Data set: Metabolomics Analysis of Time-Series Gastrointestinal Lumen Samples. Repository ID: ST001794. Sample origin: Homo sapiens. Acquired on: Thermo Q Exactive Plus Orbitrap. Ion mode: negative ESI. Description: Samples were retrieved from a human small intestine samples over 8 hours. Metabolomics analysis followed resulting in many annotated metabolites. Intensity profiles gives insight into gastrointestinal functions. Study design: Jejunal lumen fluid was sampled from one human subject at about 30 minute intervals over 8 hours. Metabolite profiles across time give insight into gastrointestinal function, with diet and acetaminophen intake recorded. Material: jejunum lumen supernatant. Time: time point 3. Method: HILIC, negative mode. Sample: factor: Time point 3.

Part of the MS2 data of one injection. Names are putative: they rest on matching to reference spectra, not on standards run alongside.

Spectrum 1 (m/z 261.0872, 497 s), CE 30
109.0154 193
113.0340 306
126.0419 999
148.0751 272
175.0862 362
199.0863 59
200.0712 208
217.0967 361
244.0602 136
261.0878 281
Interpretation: The ion is C13H13N2O4-. Likely class: Carboxylic acids and derivatives.
Assigned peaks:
261.0878: precursor
244.0602: C13H10NO4- loss of NH3
217.0967: C12H13N2O2- loss of CO2
200.0712: C12H10NO2- loss of CH3NO2
199.0863: C12H11N2O- loss of CH2O3
175.0862: C10H11N2O- loss of C3H2O3
148.0751: C9H10NO- loss of C4H3NO3
126.0419: C5H6N2O2-•
113.0340: C4H5N2O2- loss of C9H8O2
109.0154: C5H3NO2-•

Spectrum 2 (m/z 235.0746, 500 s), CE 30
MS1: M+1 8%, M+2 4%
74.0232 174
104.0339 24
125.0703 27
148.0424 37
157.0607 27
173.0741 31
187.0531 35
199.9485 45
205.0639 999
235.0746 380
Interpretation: Ion C8H15N2O4S-, likely [M-H]- of C8H16N2O4S; structure open.
Assigned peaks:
235.0746: precursor
205.0639: C7H13N2O3S- loss of CH2O
74.0232: C2H4NO2- loss of C6H11NO2S
Chance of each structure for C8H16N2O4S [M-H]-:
CSCCC(N)C(=O)NC(CO)C(=O)O (0.46)
none of these (0.54)

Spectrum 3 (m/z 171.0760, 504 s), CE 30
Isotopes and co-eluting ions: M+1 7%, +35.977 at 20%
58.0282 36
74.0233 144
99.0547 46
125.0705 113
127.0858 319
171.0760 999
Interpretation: The ion is C7H11N2O3-. Possibly formed in the source.
Assigned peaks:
171.0760: precursor
127.0858: C6H11N2O- loss of CO2
125.0705: C6H9N2O- loss of CH2O2
99.0547: C4H7N2O- loss of C3H4O2
74.0233: C2H4NO2- loss of C5H7NO
58.0282: C2H4NO- loss of C5H7NO2

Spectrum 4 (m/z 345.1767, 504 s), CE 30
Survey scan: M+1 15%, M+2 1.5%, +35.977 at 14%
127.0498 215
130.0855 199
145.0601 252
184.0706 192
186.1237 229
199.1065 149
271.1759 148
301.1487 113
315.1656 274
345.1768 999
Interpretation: Ion C14H25N4O6-, likely [M-H]- of C14H26N4O6; structure open.
Assigned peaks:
345.1768: precursor
315.1656: C13H23N4O5- loss of CH2O
301.1487: C12H21N4O5- loss of C2H4O
271.1759: C12H23N4O3- loss of C2H2O3
199.1065: C9H15N2O3- loss of C5H10N2O3
186.1237: C8H16N3O2- loss of C6H9NO4
184.0706: C7H10N3O3- loss of C7H15NO3
145.0601: C5H9N2O3-
130.0855: C6H12NO2-
127.0498: C5H7N2O2-

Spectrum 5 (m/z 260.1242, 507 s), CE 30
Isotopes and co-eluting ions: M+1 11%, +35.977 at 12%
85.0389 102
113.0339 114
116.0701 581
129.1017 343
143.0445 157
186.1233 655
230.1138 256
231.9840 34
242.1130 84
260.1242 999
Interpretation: The ion is C10H18N3O5-.
Assigned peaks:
260.1242: precursor
242.1130: C10H16N3O4- loss of H2O
230.1138: C9H16N3O4- loss of CH2O
186.1233: C8H16N3O2- loss of C2H2O3
143.0445: C5H7N2O3- loss of C5H11NO2
129.1017: C6H13N2O- loss of C4H5NO4
116.0701: C5H10NO2- loss of C5H8N2O3
113.0339: C4H5N2O2- loss of C6H13NO3
85.0389: C3H5N2O- loss of C7H13NO4

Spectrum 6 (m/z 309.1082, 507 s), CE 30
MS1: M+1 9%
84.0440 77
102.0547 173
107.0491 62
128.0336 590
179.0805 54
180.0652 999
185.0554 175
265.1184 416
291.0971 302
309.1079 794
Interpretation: The ion is C14H17N2O6-.
Assigned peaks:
309.1079: precursor
291.0971: C14H15N2O5- loss of H2O
265.1184: C13H17N2O4- loss of CO2
185.0554: C7H9N2O4- loss of C7H8O2
180.0652: C9H10NO3- loss of C5H7NO3
179.0805: C9H11N2O2- loss of C5H6O4
128.0336: C5H6NO3- loss of C9H11NO3
107.0491: C7H7O-
102.0547: C4H8NO2-
84.0440: C4H6NO-

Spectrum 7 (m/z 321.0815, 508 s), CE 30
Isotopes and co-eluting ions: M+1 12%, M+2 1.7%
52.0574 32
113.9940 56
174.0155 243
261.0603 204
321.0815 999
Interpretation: The ion is C12H17O10-.
Assigned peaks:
321.0815: precursor
261.0603: C10H13O8- loss of C2H4O2
174.0155: C6H6O6-•
113.9940: C4H2O4-•

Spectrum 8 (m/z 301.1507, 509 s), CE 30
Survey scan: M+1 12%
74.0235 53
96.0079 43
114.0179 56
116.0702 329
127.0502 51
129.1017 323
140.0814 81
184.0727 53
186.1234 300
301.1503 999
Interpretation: The ion is C12H21N4O5-.
Assigned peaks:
301.1503: precursor
186.1234: C8H16N3O2- loss of C4H5NO3
140.0814: C6H10N3O- loss of C6H11NO4
129.1017: C6H13N2O- loss of C6H8N2O4
127.0502: C5H7N2O2- loss of C7H14N2O3
116.0702: C5H10NO2- loss of C7H11N3O3
114.0179: C4H4NO3- loss of C8H17N3O2
96.0079: C4H2NO2-
74.0235: C2H4NO2-

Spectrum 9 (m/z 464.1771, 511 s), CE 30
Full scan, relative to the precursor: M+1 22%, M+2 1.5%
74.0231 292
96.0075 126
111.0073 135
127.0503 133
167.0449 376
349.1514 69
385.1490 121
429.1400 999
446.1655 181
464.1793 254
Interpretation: Ion C20H26N5O8-, likely [M-H]- of C20H27N5O8; structure open.
Assigned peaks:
464.1793: precursor
446.1655: C20H24N5O7- loss of H2O
429.1400: C20H21N4O7- loss of H2O + NH3
385.1490: C19H21N4O5- loss of CH5NO3
167.0449: C7H7N2O3-
127.0503: C5H7N2O2-
111.0073: C5H3O3-
96.0075: C4H2NO2-
74.0231: C2H4NO2-

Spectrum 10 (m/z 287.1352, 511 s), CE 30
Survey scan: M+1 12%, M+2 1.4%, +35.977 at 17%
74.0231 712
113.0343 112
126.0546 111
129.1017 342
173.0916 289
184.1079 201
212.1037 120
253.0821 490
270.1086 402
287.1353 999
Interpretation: The ion is C11H19N4O5-. Possibly formed in the source.
Assigned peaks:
287.1353: precursor
270.1086: C11H16N3O5- loss of NH3
184.1079: C8H14N3O2- loss of C3H5NO3
173.0916: C7H13N2O3- loss of C4H6N2O2
129.1017: C6H13N2O- loss of C5H6N2O4
126.0546: C6H8NO2- loss of C5H11N3O3
113.0343: C4H5N2O2- loss of C7H14N2O3
74.0231: C2H4NO2-

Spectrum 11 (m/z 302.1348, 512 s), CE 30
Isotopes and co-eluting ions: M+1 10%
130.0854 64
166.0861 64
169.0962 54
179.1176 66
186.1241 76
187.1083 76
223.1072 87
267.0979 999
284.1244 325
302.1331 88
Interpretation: Ion C12H20N3O6-, likely [M-H]- of C12H21N3O6; structure open.
Assigned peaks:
302.1331: precursor
284.1244: C12H18N3O5- loss of H2O
267.0979: C12H15N2O5- loss of H2O + NH3
223.1072: C11H15N2O3- loss of CH5NO3
187.1083: C8H15N2O3- loss of C4H5NO3
179.1176: C10H15N2O- loss of C2H5NO5
169.0962: C8H13N2O2- loss of C4H7NO4
166.0861: C9H12NO2- loss of C3H8N2O4
130.0854: C6H12NO2- loss of C6H8N2O4
Chance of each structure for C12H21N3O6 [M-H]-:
Asp-Leu-Gly, CC(C)CC(NC(=O)C(N)CC(=O)O)C(=O)NCC(=O)O (0.16)
Asp-Ile-Gly, CCC(C)C(NC(=O)C(N)CC(=O)O)C(=O)NCC(=O)O (0.07)
none of these (0.77)

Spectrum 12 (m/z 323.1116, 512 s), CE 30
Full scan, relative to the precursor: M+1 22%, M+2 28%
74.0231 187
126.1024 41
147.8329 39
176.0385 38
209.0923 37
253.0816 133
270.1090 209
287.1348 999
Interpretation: Ion C11H20ClN4O5-, likely [M+Cl]- of C11H20N4O5; structure open. This ion alone may not settle the call.
Assigned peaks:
287.1348: C11H19N4O5- loss of HCl
126.1024: C6H12N3- loss of C5H8ClNO5
74.0231: C2H4NO2-

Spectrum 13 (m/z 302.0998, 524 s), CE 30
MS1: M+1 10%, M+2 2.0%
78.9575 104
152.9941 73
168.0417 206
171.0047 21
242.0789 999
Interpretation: The ion is C9H21NO8P-.
Assigned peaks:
242.0789: C7H17NO6P- loss of C2H4O2
168.0417: C4H11NO4P- loss of C5H10O4
152.9941: C3H6O5P- loss of C6H15NO3
78.9575: O3P-
Chance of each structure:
Glycero-3-phosphocholine, C[N+](C)(C)CCOP(=O)([O-])OCC(O)CO as [M+HCOO]- (0.28)
CN(C)CCOP(=O)(O)OCC(O)CO as [M+CH3COO]- (0.09)
beta-glycerylphosphocholine, C[N+](C)(C)CCOP(=O)([O-])OC(CO)CO as [M+HCOO]- (0.05)
none of these (0.58)

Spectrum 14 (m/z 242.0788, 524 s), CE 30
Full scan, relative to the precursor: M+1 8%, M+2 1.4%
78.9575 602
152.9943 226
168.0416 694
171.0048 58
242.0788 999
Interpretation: The ion is C7H17NO6P-.
Assigned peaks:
242.0788: precursor
171.0048: C3H8O6P- loss of C4H9N
168.0416: C4H11NO4P- loss of C3H6O2
152.9943: C3H6O5P- loss of C4H11NO
78.9575: O3P- loss of C7H17NO3

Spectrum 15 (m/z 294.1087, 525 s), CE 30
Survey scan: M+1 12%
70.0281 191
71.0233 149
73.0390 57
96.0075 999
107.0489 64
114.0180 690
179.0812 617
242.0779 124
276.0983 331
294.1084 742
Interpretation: The ion is C13H16N3O5-.
Assigned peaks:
294.1084: precursor
179.0812: C9H11N2O2- loss of C4H5NO3
114.0180: C4H4NO3- loss of C9H12N2O2
107.0489: C7H7O- loss of C6H9N3O4
96.0075: C4H2NO2- loss of C9H14N2O3
73.0390: C2H5N2O-
71.0233: C2H3N2O-
70.0281: C3H4NO-

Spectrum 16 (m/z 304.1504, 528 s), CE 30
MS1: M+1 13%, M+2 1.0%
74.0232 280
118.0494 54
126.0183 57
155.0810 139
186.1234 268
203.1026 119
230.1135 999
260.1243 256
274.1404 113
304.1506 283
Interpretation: The ion is C12H22N3O6-.
Assigned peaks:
304.1506: precursor
203.1026: C8H15N2O4- loss of C4H7NO2
186.1234: C8H16N3O2- loss of C4H6O4
155.0810: C7H11N2O2- loss of C5H11NO4
126.0183: C5H4NO3- loss of C7H18N2O3
118.0494: C4H8NO3- loss of C8H14N2O3
74.0232: C2H4NO2-

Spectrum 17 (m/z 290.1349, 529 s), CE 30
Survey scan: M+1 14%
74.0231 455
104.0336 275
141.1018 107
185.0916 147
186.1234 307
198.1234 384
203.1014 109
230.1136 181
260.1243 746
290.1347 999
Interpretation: The ion is C11H20N3O6-.
Assigned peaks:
290.1347: precursor
260.1243: C10H18N3O5- loss of CH2O
203.1014: C8H15N2O4- loss of C3H5NO2
198.1234: C9H16N3O2- loss of C2H4O4
186.1234: C8H16N3O2- loss of C3H4O4
185.0916: C8H13N2O3- loss of C3H7NO3
141.1018: C7H13N2O- loss of C4H7NO5
104.0336: C3H6NO3- loss of C8H14N2O3
74.0231: C2H4NO2-

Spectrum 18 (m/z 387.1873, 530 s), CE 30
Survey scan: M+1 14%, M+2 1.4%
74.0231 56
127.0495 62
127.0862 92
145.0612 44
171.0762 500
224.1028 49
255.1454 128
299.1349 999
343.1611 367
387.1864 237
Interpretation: Ion C16H27N4O7-, likely [M-H]- of C16H28N4O7; structure open.
Assigned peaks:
387.1864: precursor
343.1611: C14H23N4O6- loss of C2H4O
171.0762: C7H11N2O3-
145.0612: C5H9N2O3-
127.0862: C6H11N2O-
127.0495: C5H7N2O2-
74.0231: C2H4NO2-
Chance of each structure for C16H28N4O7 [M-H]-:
CC(N)C(=O)NC(C(=O)N1CCCC1C(=O)NC(C(=O)O)C(C)O)C(C)O (in silico) (0.14)
CC(NC(=O)C1CCCN1C(=O)C(NC(=O)C(N)C(C)O)C(C)O)C(=O)O (0.04)
none of these (0.82)

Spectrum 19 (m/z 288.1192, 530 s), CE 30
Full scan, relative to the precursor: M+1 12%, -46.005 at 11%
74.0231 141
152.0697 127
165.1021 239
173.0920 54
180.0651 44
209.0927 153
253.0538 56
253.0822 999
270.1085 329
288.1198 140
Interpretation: The ion is C11H18N3O6-. Likely class: Polypeptides.
Assigned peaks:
288.1198: precursor
270.1085: C11H16N3O5- loss of H2O
253.0822: C11H13N2O5- loss of H2O + NH3
180.0651: C9H10NO3- loss of C2H8N2O3
173.0920: C7H13N2O3- loss of C4H5NO3
165.1021: C9H13N2O- loss of C2H5NO5
152.0697: C8H10NO2- loss of C3H8N2O4
74.0231: C2H4NO2-

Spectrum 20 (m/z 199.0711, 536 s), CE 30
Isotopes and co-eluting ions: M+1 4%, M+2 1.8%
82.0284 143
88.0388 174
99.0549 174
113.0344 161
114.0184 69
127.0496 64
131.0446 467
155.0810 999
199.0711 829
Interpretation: The ion is C8H11N2O4-.
Assigned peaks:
199.0711: precursor
155.0810: C7H11N2O2- loss of CO2
131.0446: C4H7N2O3- loss of C4H4O
127.0496: C5H7N2O2- loss of C3H4O2
114.0184: C4H4NO3- loss of C4H7NO
113.0344: C4H5N2O2- loss of C4H6O2
99.0549: C4H7N2O- loss of C4H4O3
88.0388: C3H6NO2- loss of C5H5NO2
82.0284: C4H4NO- loss of C4H7NO3

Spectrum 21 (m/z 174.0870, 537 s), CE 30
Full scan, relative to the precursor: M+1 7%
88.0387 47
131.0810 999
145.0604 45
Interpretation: Ion C6H12N3O3-, likely [M-H]- of C6H13N3O3; structure open.
Assigned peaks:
145.0604: C5H9N2O3- loss of CH3N
131.0810: C5H11N2O2- loss of HNCO
88.0387: C3H6NO2- loss of C3H6N2O
Chance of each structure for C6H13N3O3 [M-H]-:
Citrulline, NC(=O)NCCCC(N)C(=O)O (0.36)
5-amino-2-(carbamoylamino)pentanoic acid, NCCCC(NC(N)=O)C(=O)O (0.04)
N-[2-(carbamoylamino)ethyl]-2-methoxyacetamide, COCC(=O)NCCNC(N)=O (0.04)
none of these (0.56)

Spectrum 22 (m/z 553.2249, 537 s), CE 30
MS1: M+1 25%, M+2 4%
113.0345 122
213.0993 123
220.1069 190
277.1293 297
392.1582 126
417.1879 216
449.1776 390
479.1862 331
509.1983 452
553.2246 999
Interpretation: The ion is C23H33N6O10-. Likely class: Polypeptides.
Assigned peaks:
553.2246: precursor
509.1983: C21H29N6O9- loss of C2H4O
479.1862: C20H27N6O8- loss of C3H6O2
449.1776: C19H25N6O7- loss of C4H8O3
392.1582: C22H22N3O4- loss of CH11N3O6
220.1069: C11H14N3O2-
113.0345: C4H5N2O2-

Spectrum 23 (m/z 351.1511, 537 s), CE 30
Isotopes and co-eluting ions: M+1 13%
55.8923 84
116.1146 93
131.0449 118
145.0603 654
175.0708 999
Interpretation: The ion is C12H23N4O8-. This ion alone may not settle the call.
Assigned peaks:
175.0708: C6H11N2O4- loss of C6H12N2O4
145.0603: C5H9N2O3-
131.0449: C4H7N2O3-

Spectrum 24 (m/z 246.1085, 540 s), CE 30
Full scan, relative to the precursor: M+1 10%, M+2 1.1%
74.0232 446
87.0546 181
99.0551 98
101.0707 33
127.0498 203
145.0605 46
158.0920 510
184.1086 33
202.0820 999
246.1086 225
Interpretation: Ion C9H16N3O5-, likely [M-H]- of C9H17N3O5; structure open.
Assigned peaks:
246.1086: precursor
202.0820: C7H12N3O4- loss of C2H4O
158.0920: C6H12N3O2- loss of C3H4O3
145.0605: C5H9N2O3- loss of C4H7NO2
127.0498: C5H7N2O2- loss of C4H9NO3
99.0551: C4H7N2O- loss of C5H9NO4
87.0546: C3H7N2O- loss of C6H9NO4
74.0232: C2H4NO2- loss of C7H12N2O3

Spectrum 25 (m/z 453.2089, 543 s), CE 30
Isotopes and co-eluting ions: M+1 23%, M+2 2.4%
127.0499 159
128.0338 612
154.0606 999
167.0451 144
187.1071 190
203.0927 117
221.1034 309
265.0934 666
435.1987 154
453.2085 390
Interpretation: Ion C19H29N6O7-, likely [M-H]- of C19H30N6O7; structure open.
Assigned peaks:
453.2085: precursor
203.0927: C10H11N4O-
187.1071: C8H15N2O3-
167.0451: C7H7N2O3-
154.0606: C6H8N3O2-
128.0338: C5H6NO3-
127.0499: C5H7N2O2-

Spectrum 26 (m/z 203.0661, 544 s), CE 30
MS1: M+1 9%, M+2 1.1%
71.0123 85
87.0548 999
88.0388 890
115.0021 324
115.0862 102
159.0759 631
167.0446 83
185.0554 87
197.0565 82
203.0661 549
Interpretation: The ion is C7H11N2O5-.
Assigned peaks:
203.0661: precursor
185.0554: C7H9N2O4- loss of H2O
167.0446: C7H7N2O3- loss of 2 H2O
159.0759: C6H11N2O3- loss of CO2
115.0862: C5H11N2O- loss of C2O4
115.0021: C4H3O4- loss of C3H8N2O
88.0388: C3H6NO2- loss of C4H5NO3
87.0548: C3H7N2O- loss of C4H4O4
71.0123: C3H3O2- loss of C4H8N2O3

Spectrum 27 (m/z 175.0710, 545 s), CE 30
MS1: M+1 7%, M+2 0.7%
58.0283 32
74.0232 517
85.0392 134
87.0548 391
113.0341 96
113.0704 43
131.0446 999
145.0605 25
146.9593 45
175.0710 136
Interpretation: Ion C6H11N2O4-, likely [M-H]- of C6H12N2O4; structure open.
Assigned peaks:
175.0710: precursor
131.0446: C4H7N2O3- loss of C2H4O
113.0704: C5H9N2O- loss of CH2O3
113.0341: C4H5N2O2- loss of C2H6O2
87.0548: C3H7N2O- loss of C3H4O3
85.0392: C3H5N2O- loss of C3H6O3
74.0232: C2H4NO2- loss of C4H7NO2
Chance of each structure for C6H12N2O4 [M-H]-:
H-Thr-Gly-OH, CC(O)C(N)C(=O)NCC(=O)O (0.49)
Glycyl-dl-threonine, CC(O)C(NC(=O)CN)C(=O)O (0.23)
none of these (0.28)

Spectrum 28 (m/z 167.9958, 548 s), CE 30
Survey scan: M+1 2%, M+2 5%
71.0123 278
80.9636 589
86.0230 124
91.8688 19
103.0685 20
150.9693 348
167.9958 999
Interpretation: The ion is C3H6NO5S-. Likely class: Carboxylic acids and derivatives.
Assigned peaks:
167.9958: precursor
150.9693: C3H3O5S- loss of NH3
86.0230: C3H4NO2- loss of H2O3S
80.9636: HO3S- loss of C3H5NO2
71.0123: C3H3O2- loss of H3NO3S

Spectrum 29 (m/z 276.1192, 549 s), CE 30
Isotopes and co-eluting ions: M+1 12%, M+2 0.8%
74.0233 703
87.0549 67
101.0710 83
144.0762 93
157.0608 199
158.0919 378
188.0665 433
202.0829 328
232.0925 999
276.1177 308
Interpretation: The ion is C10H18N3O6-.
Assigned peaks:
276.1177: precursor
232.0925: C8H14N3O5- loss of C2H4O
188.0665: C6H10N3O4- loss of C4H8O2
158.0919: C6H12N3O2- loss of C4H6O4
157.0608: C6H9N2O3- loss of C4H9NO3
144.0762: C5H10N3O2- loss of C5H8O4
101.0710: C4H9N2O- loss of C6H9NO5
87.0549: C3H7N2O- loss of C7H11NO5
74.0233: C2H4NO2-

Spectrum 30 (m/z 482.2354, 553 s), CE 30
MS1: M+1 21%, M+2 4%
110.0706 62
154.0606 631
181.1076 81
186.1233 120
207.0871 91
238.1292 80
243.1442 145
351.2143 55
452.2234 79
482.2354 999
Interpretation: Ion C20H32N7O7-, likely [M-H]- of C20H33N7O7; structure open. Likely class: Polypeptides.
Assigned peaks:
482.2354: precursor
452.2234: C19H30N7O6- loss of CH2O
243.1442: C10H19N4O3-
238.1292: C10H16N5O2-
207.0871: C9H11N4O2-
186.1233: C8H16N3O2-
154.0606: C6H8N3O2-
110.0706: C5H8N3-

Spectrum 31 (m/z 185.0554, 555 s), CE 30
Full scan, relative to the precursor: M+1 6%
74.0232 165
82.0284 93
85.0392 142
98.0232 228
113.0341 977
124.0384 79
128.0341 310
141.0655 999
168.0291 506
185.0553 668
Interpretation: Ion formula probably C7H9N2O4-. Possibly formed in the source.
Assigned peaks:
185.0553: precursor
168.0291: C7H6NO4- loss of NH3
141.0655: C6H9N2O2- loss of CO2
128.0341: C5H6NO3- loss of C2H3NO
124.0384: C6H6NO2- loss of CH3NO2
113.0341: C4H5N2O2- loss of C3H4O2
98.0232: C4H4NO2- loss of C3H5NO2
85.0392: C3H5N2O- loss of C4H4O3
82.0284: C4H4NO- loss of C3H5NO3
74.0232: C2H4NO2- loss of C5H5NO2

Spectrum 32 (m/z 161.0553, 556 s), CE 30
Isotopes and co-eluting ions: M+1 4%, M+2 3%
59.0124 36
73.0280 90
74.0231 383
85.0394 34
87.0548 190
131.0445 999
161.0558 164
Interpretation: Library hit: Serylglycine; C5H10N2O4; [M-H]-; OC(=O)CNC(=O)C(N)CO.
Assigned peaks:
161.0558: precursor
131.0445: C4H7N2O3- loss of CH2O
87.0548: C3H7N2O- loss of C2H2O3
85.0394: C3H5N2O- loss of C2H4O3
74.0231: C2H4NO2- glycinate

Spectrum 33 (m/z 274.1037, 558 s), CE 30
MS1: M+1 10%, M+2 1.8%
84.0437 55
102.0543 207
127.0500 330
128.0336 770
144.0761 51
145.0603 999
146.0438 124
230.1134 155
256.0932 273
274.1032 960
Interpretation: The ion is C10H16N3O6-.
Assigned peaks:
274.1032: precursor
230.1134: C9H16N3O4- loss of CO2
146.0438: C5H8NO4- loss of C5H8N2O2
145.0603: C5H9N2O3- loss of C5H7NO3
144.0761: C5H10N3O2- loss of C5H6O4
128.0336: C5H6NO3- loss of C5H10N2O3
127.0500: C5H7N2O2- loss of C5H9NO4
102.0543: C4H8NO2- loss of C6H8N2O4
84.0437: C4H6NO- loss of C6H10N2O5

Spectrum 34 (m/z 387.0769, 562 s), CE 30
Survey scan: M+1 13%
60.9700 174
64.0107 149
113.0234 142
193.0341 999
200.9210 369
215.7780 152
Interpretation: The ion is C12H19O14-. This ion alone may not settle the call.
Assigned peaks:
193.0341: C6H9O7- loss of C6H10O7
113.0234: C5H5O3-

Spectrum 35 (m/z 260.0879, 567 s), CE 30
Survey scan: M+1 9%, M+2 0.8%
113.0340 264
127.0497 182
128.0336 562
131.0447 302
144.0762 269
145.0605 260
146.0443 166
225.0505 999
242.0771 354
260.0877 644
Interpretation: Ion C9H14N3O6-, likely [M-H]- of C9H15N3O6; structure open. Likely class: Carboxylic acids and derivatives.
Assigned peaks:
260.0877: precursor
242.0771: C9H12N3O5- loss of H2O
225.0505: C9H9N2O5- loss of H2O + NH3
146.0443: C5H8NO4- loss of C4H6N2O2
145.0605: C5H9N2O3- loss of C4H5NO3
144.0762: C5H10N3O2- loss of C4H4O4
131.0447: C4H7N2O3- loss of C5H7NO3
128.0336: C5H6NO3- loss of C4H8N2O3
127.0497: C5H7N2O2- loss of C4H7NO4
113.0340: C4H5N2O2- loss of C5H9NO4
Chance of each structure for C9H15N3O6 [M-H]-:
aspartylglutamine, NC(=O)CCC(NC(=O)C(N)CC(=O)O)C(=O)O (0.07)
Asn-Glu, NC(=O)CC(N)C(=O)NC(CCC(=O)O)C(=O)O (0.04)
none of these (0.89)

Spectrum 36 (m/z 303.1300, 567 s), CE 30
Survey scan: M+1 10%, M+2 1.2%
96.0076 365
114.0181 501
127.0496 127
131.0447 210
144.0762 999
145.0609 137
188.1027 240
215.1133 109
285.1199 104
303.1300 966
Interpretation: The ion is C11H19N4O6-.
Assigned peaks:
303.1300: precursor
215.1133: C8H15N4O3- loss of C3H4O3
188.1027: C7H14N3O3- loss of C4H5NO3
145.0609: C5H9N2O3- loss of C6H10N2O3
144.0762: C5H10N3O2- loss of C6H9NO4
131.0447: C4H7N2O3- loss of C7H12N2O3
127.0496: C5H7N2O2- loss of C6H12N2O4
114.0181: C4H4NO3- loss of C7H15N3O3
96.0076: C4H2NO2-

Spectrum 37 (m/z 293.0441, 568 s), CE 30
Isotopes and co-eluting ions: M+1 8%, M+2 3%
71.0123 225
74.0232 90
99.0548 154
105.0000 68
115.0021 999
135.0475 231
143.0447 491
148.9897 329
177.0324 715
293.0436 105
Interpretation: The ion is C9H13N2O7S-.
Assigned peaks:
293.0436: precursor
177.0324: C5H9N2O3S- loss of C4H4O4
148.9897: C4H5O4S- loss of C5H8N2O3
143.0447: C5H7N2O3- loss of C4H6O4S
135.0475: C5H11O2S- loss of C4H2N2O5
115.0021: C4H3O4- loss of C5H10N2O3S
105.0000: C3H5O2S- loss of C6H8N2O5
99.0548: C4H7N2O- loss of C5H6O6S
74.0232: C2H4NO2-
71.0123: C3H3O2-

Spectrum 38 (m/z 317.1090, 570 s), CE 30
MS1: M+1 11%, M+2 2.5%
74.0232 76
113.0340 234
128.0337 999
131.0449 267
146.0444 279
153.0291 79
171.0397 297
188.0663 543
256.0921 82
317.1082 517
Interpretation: Ion C11H17N4O7-, likely [M-H]- of C11H18N4O7; structure open.
Assigned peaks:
317.1082: precursor
256.0921: C10H14N3O5- loss of CH3NO2
188.0663: C6H10N3O4- loss of C5H7NO3
171.0397: C6H7N2O4- loss of C5H10N2O3
153.0291: C6H5N2O3- loss of C5H12N2O4
146.0444: C5H8NO4- loss of C6H9N3O3
131.0449: C4H7N2O3- loss of C7H10N2O4
128.0337: C5H6NO3- loss of C6H11N3O4
113.0340: C4H5N2O2-
74.0232: C2H4NO2-
Chance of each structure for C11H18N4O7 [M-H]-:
Asn-Gly-Glu, NC(=O)CC(N)C(=O)NCC(=O)NC(CCC(=O)O)C(=O)O (0.38)
Gly-Asn-Glu, NCC(=O)NC(CC(N)=O)C(=O)NC(CCC(=O)O)C(=O)O (0.05)
none of these (0.57)
